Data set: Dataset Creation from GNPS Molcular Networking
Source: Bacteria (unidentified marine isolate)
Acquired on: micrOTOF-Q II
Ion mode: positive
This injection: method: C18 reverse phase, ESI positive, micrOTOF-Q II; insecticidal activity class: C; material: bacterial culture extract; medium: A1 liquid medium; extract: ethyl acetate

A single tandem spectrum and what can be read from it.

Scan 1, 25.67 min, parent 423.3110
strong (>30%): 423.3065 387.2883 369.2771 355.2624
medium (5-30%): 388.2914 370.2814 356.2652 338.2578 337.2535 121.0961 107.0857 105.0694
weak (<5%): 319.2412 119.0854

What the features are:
1 (423.3110): Composition C25H43O5+; not identified further.
Peak formulas, by exact mass: 105.0694: C8H9+ | 107.0857: C8H11+ | 119.0854: C9H11+ | 319.2412: C24H31+ | 337.2535: C24H33O+ (loss of CH10O4) | 355.2624: C24H35O2+ (loss of CH8O3) | 369.2771: C25H37O2+ (loss of 3 H2O) | 387.2883: C25H39O3+ (loss of 2 H2O) | 423.3065: C25H43O5+ precursor
